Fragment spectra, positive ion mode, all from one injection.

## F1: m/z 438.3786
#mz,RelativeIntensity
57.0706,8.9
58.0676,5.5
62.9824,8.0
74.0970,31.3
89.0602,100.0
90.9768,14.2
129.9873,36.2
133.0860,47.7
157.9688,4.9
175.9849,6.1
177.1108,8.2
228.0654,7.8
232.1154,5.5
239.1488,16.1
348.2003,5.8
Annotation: Ion formula C23H52NO6+; adduct and structure open. Class: Organooxygen compounds. Elutes at 6.9 min.
Assigned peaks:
239.1488 = C10H23O6+
57.0706 = C4H9+

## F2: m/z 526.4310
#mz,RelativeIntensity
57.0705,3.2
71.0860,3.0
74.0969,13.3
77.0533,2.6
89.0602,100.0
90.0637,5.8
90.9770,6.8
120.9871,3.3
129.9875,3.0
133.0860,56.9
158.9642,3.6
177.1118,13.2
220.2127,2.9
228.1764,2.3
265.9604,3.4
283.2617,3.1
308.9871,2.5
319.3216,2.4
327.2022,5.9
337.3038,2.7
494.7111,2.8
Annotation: Ion C27H60NO8+, likely [M+NH4]+ of C27H56O8; structure open. Class: Organooxygen compounds. Elutes at 7.3 min.
Structure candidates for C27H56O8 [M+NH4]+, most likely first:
CCCCCCCCCCCCCOCCOCCOCCOCCOCCOCCOCCO, p=0.19
CCCCCCCCCCCC(C)OCCOCCOCCOCCOCCOCCOCCO (in silico), p=0.10
other, p=0.71
Assigned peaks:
327.2022 = C14H31O8+

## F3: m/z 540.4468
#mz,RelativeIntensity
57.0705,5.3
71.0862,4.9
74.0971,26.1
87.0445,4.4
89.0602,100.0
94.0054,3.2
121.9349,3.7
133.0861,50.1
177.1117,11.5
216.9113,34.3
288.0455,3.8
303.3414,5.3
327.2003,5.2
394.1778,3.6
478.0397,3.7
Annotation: Ion formula C28H62NO8+; adduct and structure open. Class: Organooxygen compounds. Elutes at 5.7 min.
Assigned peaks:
87.0445 = C4H7O2+
71.0862 = C5H11+
57.0705 = C4H9+

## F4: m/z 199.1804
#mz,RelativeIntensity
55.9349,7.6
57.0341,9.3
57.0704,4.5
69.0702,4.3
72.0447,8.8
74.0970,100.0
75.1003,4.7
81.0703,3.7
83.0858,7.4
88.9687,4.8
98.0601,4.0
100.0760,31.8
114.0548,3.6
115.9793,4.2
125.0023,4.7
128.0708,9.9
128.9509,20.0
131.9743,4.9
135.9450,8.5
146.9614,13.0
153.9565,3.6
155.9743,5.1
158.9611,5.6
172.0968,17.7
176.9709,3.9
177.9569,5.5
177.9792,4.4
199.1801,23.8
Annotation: Ion C11H23N2O+, likely [M+H]+ of C11H22N2O; structure open. Class: Organic carbonic acids and derivatives. Elutes at 4.7 min.
Structure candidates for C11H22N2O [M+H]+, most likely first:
3-cyclohexyl-1,1-diethylurea, CCN(CC)C(=O)NC1CCCCC1, p=0.45
other, p=0.55
Assigned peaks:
199.1801 = C11H23N2O+ (precursor)
100.0760 = C5H10NO+
98.0601 = C5H8NO+
83.0858 = C6H11+
74.0970 = C4H12N+
72.0447 = C3H6NO+
69.0702 = C5H9+
57.0704 = C4H9+
57.0341 = C3H5O+

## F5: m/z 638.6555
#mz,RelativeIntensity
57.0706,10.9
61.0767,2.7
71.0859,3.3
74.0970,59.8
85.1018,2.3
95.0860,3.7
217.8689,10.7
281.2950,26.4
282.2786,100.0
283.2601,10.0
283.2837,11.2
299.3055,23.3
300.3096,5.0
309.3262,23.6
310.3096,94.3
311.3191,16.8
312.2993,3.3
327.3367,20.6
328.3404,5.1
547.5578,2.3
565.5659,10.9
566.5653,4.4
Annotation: No annotation. Elutes at 6.9 min.

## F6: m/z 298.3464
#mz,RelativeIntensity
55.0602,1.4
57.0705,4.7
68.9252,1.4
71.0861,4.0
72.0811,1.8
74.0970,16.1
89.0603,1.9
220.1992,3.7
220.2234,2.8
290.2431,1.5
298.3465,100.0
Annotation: Ion formula C20H44N+; adduct and structure open. Class: Organonitrogen compounds. Elutes at 6.7 min.
Assigned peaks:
298.3465 = C20H44N+ (precursor)
74.0970 = C4H12N+
72.0811 = C4H10N+
71.0861 = C5H11+
57.0705 = C4H9+

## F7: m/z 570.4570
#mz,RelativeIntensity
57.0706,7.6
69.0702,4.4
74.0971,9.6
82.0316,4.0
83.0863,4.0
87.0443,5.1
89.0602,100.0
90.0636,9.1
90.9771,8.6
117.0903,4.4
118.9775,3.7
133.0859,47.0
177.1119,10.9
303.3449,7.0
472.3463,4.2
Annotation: Ion C29H64NO9+, likely [M+NH4]+ of C29H60O9; structure open. Class: Organooxygen compounds. Elutes at 7.1 min.
Structure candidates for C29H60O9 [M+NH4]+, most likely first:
CCCCCCCCCCCC(C)OCCOCCOCCOCCOCCOCCOCCOCCO, p=0.26
CCCCCCCCCCCCCOCCOCCOCCOCCOCCOCCOCCOCCO, p=0.14
CCCCCCCCCCC(CC)OCCOCCOCCOCCOCCOCCOCCOCCO (in silico), p=0.04
CCCCCCC(CCCCCC)OCCOCCOCCOCCOCCOCCOCCOCCO (in silico), p=0.03
other, p=0.53
Assigned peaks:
177.1119 = C8H17O4+
133.0859 = C6H13O3+
117.0903 = C6H13O2+
89.0602 = C4H9O2+
87.0443 = C4H7O2+
83.0863 = C6H11+
69.0702 = C5H9+
57.0706 = C4H9+

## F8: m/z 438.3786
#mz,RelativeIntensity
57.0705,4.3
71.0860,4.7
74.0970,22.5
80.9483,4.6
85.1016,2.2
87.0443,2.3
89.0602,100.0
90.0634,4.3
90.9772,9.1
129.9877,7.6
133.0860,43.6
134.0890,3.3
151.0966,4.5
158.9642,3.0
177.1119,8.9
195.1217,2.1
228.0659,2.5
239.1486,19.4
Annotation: Ion formula C23H52NO6+; adduct and structure open. Class: Organooxygen compounds. Elutes at 5.5 min.
Assigned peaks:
239.1486 = C10H23O6+
151.0966 = C6H15O4+
71.0860 = C5H11+
57.0705 = C4H9+

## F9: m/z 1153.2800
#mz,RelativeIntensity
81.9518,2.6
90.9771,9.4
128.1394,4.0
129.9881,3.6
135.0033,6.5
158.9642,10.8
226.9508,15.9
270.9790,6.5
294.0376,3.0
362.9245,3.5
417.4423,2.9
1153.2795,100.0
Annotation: Unknown. Elutes at 7.1 min.

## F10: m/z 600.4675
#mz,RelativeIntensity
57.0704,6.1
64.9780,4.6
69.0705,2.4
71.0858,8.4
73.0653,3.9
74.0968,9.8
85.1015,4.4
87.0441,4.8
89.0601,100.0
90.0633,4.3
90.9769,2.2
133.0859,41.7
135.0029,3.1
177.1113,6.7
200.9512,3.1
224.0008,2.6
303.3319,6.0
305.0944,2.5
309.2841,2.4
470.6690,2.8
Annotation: Ion formula C30H66NO10+; adduct and structure open. Class: Organooxygen compounds. Elutes at 5.3 min.
Assigned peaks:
133.0859 = C6H13O3+
89.0601 = C4H9O2+
87.0441 = C4H7O2+
85.1015 = C6H13+
71.0858 = C5H11+
57.0704 = C4H9+

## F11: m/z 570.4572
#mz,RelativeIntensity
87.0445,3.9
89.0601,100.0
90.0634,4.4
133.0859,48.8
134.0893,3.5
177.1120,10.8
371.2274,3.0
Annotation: Ion C29H64NO9+, likely [M+NH4]+ of C29H60O9; structure open. Elutes at 5.4 min.
Structure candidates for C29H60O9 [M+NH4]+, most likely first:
CCCCCCCCCCCC(C)OCCOCCOCCOCCOCCOCCOCCOCCO, p=0.26
CCCCCCCCCCCCCOCCOCCOCCOCCOCCOCCOCCOCCO, p=0.14
CCCCCCCCCCC(CC)OCCOCCOCCOCCOCCOCCOCCOCCO (in silico), p=0.04
CCCCCCC(CCCCCC)OCCOCCOCCOCCOCCOCCOCCOCCO (in silico), p=0.03
other, p=0.53
Assigned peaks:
177.1120 = C8H17O4+
133.0859 = C6H13O3+
89.0601 = C4H9O2+

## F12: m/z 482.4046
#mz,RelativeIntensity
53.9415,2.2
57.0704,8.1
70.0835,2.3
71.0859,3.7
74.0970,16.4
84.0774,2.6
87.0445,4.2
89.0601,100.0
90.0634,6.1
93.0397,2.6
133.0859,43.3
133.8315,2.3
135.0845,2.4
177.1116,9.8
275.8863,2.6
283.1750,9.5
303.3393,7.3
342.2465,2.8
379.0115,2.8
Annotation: Ion C25H56NO7+, likely [M+NH4]+ of C25H52O7; structure open. Class: Organooxygen compounds. Elutes at 6.5 min.
Structure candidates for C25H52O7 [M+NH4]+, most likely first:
CCCCCCCCCCCCCOCCOCCOCCOCCOCCOCCO, p=0.21
CCCCCCCCCCCC(C)OCCOCCOCCOCCOCCOCCO (in silico), p=0.12
CC(C)CCCCCCCCCCOCCOCCOCCOCCOCCOCCO, p=0.03
other, p=0.64
Assigned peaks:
283.1750 = C12H27O7+
87.0445 = C4H7O2+
57.0704 = C4H9+

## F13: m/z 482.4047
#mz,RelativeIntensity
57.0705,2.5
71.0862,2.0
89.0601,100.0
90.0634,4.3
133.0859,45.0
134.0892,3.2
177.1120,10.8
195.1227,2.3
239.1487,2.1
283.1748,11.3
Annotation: Ion C25H56NO7+, likely [M+NH4]+ of C25H52O7; structure open. Elutes at 5.4 min.
Structure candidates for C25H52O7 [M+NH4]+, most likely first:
CCCCCCCCCCCCCOCCOCCOCCOCCOCCOCCO, p=0.28
CCCCCCCCCCCC(C)OCCOCCOCCOCCOCCOCCO (in silico), p=0.06
other, p=0.66
Assigned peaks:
283.1748 = C12H27O7+

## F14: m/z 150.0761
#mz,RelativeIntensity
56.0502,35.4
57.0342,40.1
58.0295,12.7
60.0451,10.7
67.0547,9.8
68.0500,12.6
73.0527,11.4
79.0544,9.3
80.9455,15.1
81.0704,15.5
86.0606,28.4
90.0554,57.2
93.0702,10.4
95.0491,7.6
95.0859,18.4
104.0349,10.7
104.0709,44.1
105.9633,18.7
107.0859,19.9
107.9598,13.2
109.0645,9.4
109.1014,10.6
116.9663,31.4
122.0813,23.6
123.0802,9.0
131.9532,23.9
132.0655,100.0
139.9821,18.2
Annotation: Ion formula C5H12NO4+; adduct and structure open. Elutes at 8.7 min.
Assigned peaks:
132.0655 = C5H10NO3+
122.0813 = C4H12NO3+
104.0709 = C4H10NO2+
104.0349 = C3H6NO3+
90.0554 = C3H8NO2+
86.0606 = C4H8NO+
68.0500 = C4H6N+
60.0451 = C2H6NO+
58.0295 = C2H4NO+
57.0342 = C3H5O+
56.0502 = C3H6N+

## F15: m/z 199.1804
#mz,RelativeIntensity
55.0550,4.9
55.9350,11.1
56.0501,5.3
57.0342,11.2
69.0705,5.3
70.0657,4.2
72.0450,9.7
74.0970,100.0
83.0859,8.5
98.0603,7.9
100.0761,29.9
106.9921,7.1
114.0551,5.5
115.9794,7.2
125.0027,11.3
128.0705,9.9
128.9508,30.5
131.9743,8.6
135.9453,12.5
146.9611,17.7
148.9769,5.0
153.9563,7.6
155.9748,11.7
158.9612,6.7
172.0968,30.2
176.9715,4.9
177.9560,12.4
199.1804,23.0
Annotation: Ion C11H23N2O+, likely [M+H]+ of C11H22N2O; structure open. Class: Organic carbonic acids and derivatives. Elutes at 3.5 min.
Structure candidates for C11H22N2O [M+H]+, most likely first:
3-cyclohexyl-1,1-diethylurea, CCN(CC)C(=O)NC1CCCCC1, p=0.45
other, p=0.55
Assigned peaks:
199.1804 = C11H23N2O+ (precursor)
100.0761 = C5H10NO+
98.0603 = C5H8NO+
83.0859 = C6H11+
74.0970 = C4H12N+
72.0450 = C3H6NO+
70.0657 = C4H8N+
69.0705 = C5H9+
57.0342 = C3H5O+
56.0501 = C3H6N+
55.0550 = C4H7+

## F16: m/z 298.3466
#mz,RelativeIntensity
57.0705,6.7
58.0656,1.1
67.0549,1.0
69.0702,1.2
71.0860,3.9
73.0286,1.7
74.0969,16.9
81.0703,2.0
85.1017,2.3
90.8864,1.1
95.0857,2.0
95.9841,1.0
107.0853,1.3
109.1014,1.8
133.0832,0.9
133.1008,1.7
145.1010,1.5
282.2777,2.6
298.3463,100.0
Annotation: Ion formula C20H44N+; adduct and structure open. Elutes at 5.3 min.
Structure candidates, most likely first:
Ethyl-hexadecyl-dimethylammonium, CCCCCCCCCCCCCCCC[N+](C)(C)CC as [M]+, p=0.06
icos-8-ene, CCCCCCCC=CCCCCCCCCCCC as [M+NH4]+, p=0.04
other, p=0.90
Assigned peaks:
298.3463 = C20H44N+ (precursor)
85.1017 = C6H13+
74.0969 = C4H12N+
71.0860 = C5H11+
69.0702 = C5H9+
58.0656 = C3H8N+
57.0705 = C4H9+

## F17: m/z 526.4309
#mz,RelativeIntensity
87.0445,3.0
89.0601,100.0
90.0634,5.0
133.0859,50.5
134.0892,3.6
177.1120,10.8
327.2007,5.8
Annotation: Ion C27H60NO8+, likely [M+NH4]+ of C27H56O8; structure open. Class: Organooxygen compounds. Elutes at 5.4 min.
Structure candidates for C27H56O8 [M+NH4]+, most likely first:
CCCCCCCCCCCCCOCCOCCOCCOCCOCCOCCOCCO, p=0.19
CCCCCCCCCCCC(C)OCCOCCOCCOCCOCCOCCOCCO (in silico), p=0.10
other, p=0.71

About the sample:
Acquired on: Q Exactive HF
Sample metadata: run type: blank
Study: Tuebingen Forest Soil Meta-Metabolome
